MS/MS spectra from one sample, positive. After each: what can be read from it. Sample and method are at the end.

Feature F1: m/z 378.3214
strong (>30%): 87.044 [C4H7O2+] 117.055 [C5H9O3+] 179.092 [C7H15O5+]
medium (5-30%): 85.101 [C6H13+] 89.060 103.039 [C4H7O3+] 107.070 [C4H11O3+] 119.070 [C5H11O3+] 156.138 [C9H18NO+]
weak (<5%): 157.142
Annotation: Ion formula C20H44NO5+; adduct and structure open. Confidence 1.00. It comes off at 11.2 min.

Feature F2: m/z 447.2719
strong (>30%): 447.273 [C24H40NaO6+ (precursor)]
medium (5-30%): 321.167 [C16H26NaO5+] 429.260 [C24H38NaO5+ (H2O lost)]
weak (<5%): 95.086 [C7H11+] 109.101 [C8H13+] 233.152 [C13H22NaO2+] 303.158 [C16H24NaO4+] 341.246 [C21H34NaO2+] 343.188 [C19H28NaO4+] 359.255 [C21H36NaO3+ (C3H4O3 lost)]
Annotation: C24H40NaO6+; most likely C24H40O6 as [M+Na]+. No structure assigned. Confidence 0.99. It comes off at 10.2 min.

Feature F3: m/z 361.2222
strong (>30%): 129.018 [C5H5O4+] 185.081 [C9H13O4+]
medium (5-30%): 157.013 [C6H5O5+]
weak (<5%): 91.054 95.086 139.003
Annotation: [M+H]+ of C18H32O7: Tributyl citrate, CCCCOC(=O)CC(O)(CC(=O)OCCCC)C(=O)OCCCC, or an isomer much like it. Likely class: Carboxylic acids and derivatives. Confidence 0.98. It comes off at 10.6 min.
Ranked candidates for C18H32O7 [M+H]+: Tributyl citrate, CCCCOC(=O)CC(O)(CC(=O)OCCCC)C(=O)OCCCC 0.29; tris(2-methylpropyl) 2-hydroxypropane-1,2,3-tricarboxylate, CC(C)COC(=O)CC(O)(CC(=O)OCC(C)C)C(=O)OCC(C)C 0.04; other 0.67

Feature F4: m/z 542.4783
strong (>30%): 210.222 [C14H28N+] 464.447 [C30H58NO2+ (C2H6O3 lost)] 482.458 [C30H60NO3+ (C2H4O2 lost)]
medium (5-30%): 81.070 [C6H9+] 95.086 [C7H11+] 109.101 [C8H13+] 228.232 [C14H30NO+] 254.248 [C16H32NO+] 446.437 [C30H56NO+ (C2H8O4 lost)] 524.471
Annotation: Ion formula probably C32H64NO5+. Confidence 0.88. It comes off at 12.1 min.

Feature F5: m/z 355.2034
strong (>30%): 175.016 [C6H8O4P+] 229.063 [C10H14O4P+] 355.203 [C19H32O4P+ (precursor)]
medium (5-30%): 85.101 [C6H13+]
weak (<5%): 187.016 [C7H8O4P+] 301.157 [C15H26O4P+ (C4H6 lost)]
Annotation: C19H32O4P+; most likely C19H31O4P as [M+H]+. No structure assigned. Likely class: Organic phosphoric acids and derivatives. Confidence 0.93. It comes off at 10.8 min.

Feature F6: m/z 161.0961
strong (>30%): 161.096 [C11H13O+ (precursor)]
medium (5-30%): 105.070 [C8H9+ (C3H4O lost)] 113.964 114.966 132.977 133.065 [C9H9O+ (C2H4 lost)] 133.101 [C10H13+ (CO lost)] 137.987 146.073 [C10H10O+•]
weak (<5%): 119.085 [C9H11+ (C2H2O lost)]
Annotation: Ion formula C11H13O+; adduct and structure open. Possibly formed in the source. Confidence 1.00. It comes off at 14.1 min.

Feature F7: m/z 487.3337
strong (>30%): 319.146 [C18H24O3P+] 375.209 [C22H32O3P+] 431.271 [C26H40O3P+ (C4H8 lost)]
medium (5-30%): 263.083 [C14H16O3P+] 487.333 [C30H48O3P+ (precursor)]
Annotation: C30H48O3P+; most likely C30H47O3P as [M+H]+. No structure assigned. Likely class: Benzene and substituted derivatives. Confidence 0.98. It comes off at 12.1 min.
Ranked candidates for C30H47O3P [M+H]+: CCP(=O)(Oc1ccc(C(C)(C)C)cc1C(C)(C)C)Oc1ccc(C(C)(C)C)cc1C(C)(C)C (in silico) 0.08; bis(2,4-ditert-butyl-6-methylphenyl) hydrogen phosphite, Cc1cc(C(C)(C)C)cc(C(C)(C)C)c1OP(O)Oc1c(C)cc(C(C)(C)C)cc1C(C)(C)C 0.06; bis(2,4-ditert-butylphenyl) ethyl phosphite, CCOP(Oc1ccc(C(C)(C)C)cc1C(C)(C)C)Oc1ccc(C(C)(C)C)cc1C(C)(C)C 0.04; bis(2,6-ditert-butyl-4-methylphenyl) hydrogen phosphite, Cc1cc(C(C)(C)C)c(OP(O)Oc2c(C(C)(C)C)cc(C)cc2C(C)(C)C)c(C(C)(C)C)c1 0.04; other 0.78

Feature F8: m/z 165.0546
strong (>30%): 165.055 [C9H9O3+ (precursor)]
medium (5-30%): 95.049 [C6H7O+ (C3H2O2 lost)] 95.086 109.101 123.044 [C7H7O2+ (C2H2O lost)] 137.060 [C8H9O2+ (CO lost)]
weak (<5%): 91.054 [C7H7+ (C2H2O3 lost)] 109.065 [C7H9O+ (C2O2 lost)] 124.087 147.044 [C9H7O2+ (H2O lost)]
Annotation: Ion formula C9H9O3+; adduct and structure open. Confidence 1.00. It comes off at 10.4 min.

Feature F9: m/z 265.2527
strong (>30%): 81.070 [C6H9+] 83.086 [C6H11+] 95.086 [C7H11+] 265.253 [C18H33O+ (precursor)]
medium (5-30%): 97.101 [C7H13+] 107.085 [C8H11+] 109.101 [C8H13+] 121.101 [C9H13+] 135.117 [C10H15+] 247.242 [C18H31+ (H2O lost)]
Annotation: Ion formula C18H33O+; adduct and structure open. Likely class: Fatty Acyls. Confidence 1.00. It comes off at 11.3 min.

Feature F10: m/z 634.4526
strong (>30%): 89.060 [C4H9O2+] 133.086 [C6H13O3+] 291.232 [C19H31O2+] 634.454 [C33H64NO10+ (precursor)]
medium (5-30%): 85.101 [C6H13+] 87.044 [C4H7O2+] 121.065 [C8H9O+] 165.091 [C10H13O2+] 177.112 [C8H17O4+] 247.206 [C17H27O+]
Annotation: Ion formula C33H64NO10+; adduct and structure open. Confidence 1.00. It comes off at 10.7 min.

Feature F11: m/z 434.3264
strong (>30%): 112.112 [C7H14N+] 434.327 [C26H44NO4+ (precursor)]
medium (5-30%): 416.317 [C26H42NO3+ (H2O lost)]
weak (<5%): 93.070 124.112 177.128 398.308
Annotation: Ion formula C26H44NO4+; adduct and structure open. Confidence 1.00. It comes off at 10.2 min.

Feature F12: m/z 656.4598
strong (>30%): 100.112 [C6H14N+] 259.169 [C17H23O2+] 611.439 [C32H59N4O7+ (CH3NO lost)] 639.434 [C33H59N4O8+ (NH3 lost)]
medium (5-30%): 86.097 [C5H12N+] 228.159 [C12H22NO3+] 260.173 285.217 [C15H29N2O3+] 299.233 [C16H31N2O3+] 327.228 [C17H31N2O4+]
Annotation: C33H62N5O8+; most likely C33H58N4O8 as [M+NH4]+. No structure assigned. Likely class: Peptidomimetics. Confidence 0.96. It comes off at 11.0 min.
Ranked candidates for C33H58N4O8 [M+NH4]+: CC(C)CC1NC(=O)C(C(C)C)NC(=O)CC(C)COC(=O)C(CC(C)C)N(C)C(=O)C(C(C)C)NC(=O)C(C(C)C)OC1=O 0.10; Sporidesmolide-I, CC(C)CC1N=C(O)C(C(C)C)N=C(O)C(C(C)C)OC(=O)C(CC(C)C)N(C)C(=O)C(C(C)C)N=C(O)C(C(C)C)OC1=O 0.06; other 0.84

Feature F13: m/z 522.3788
strong (>30%): 504.369 [C30H50NO5+ (H2O lost)] 522.379 [C30H52NO6+ (precursor)]
medium (5-30%): 81.070 [C6H9+] 95.086 [C7H11+] 107.086 [C8H11+] 109.101 [C8H13+] 114.091 [C6H12NO+]
weak (<5%): 98.097 [C6H12N+] 133.101 [C10H13+] 159.117 [C12H15+]
Annotation: C30H52NO6+; most likely C30H51NO6 as [M+H]+. No structure assigned. Confidence 0.90. It comes off at 11.0 min.

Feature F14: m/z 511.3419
strong (>30%): 425.269 [C27H37O4+ (C5H10O lost)]
medium (5-30%): 117.055 [C5H9O3+] 297.185 [C20H25O2+] 327.196 [C21H27O3+] 343.153 [C20H23O5+] 369.207 [C23H29O4+] 395.259 [C26H35O3+] 399.217 [C24H31O5+] 455.280 [C28H39O5+ (C4H8 lost)] 479.358
Annotation: Ion formula C32H47O5+; adduct and structure open. Confidence 0.96. It comes off at 11.1 min.

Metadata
Source given for the study: environmental samples
Mass spectrometer: Q Exactive
Material: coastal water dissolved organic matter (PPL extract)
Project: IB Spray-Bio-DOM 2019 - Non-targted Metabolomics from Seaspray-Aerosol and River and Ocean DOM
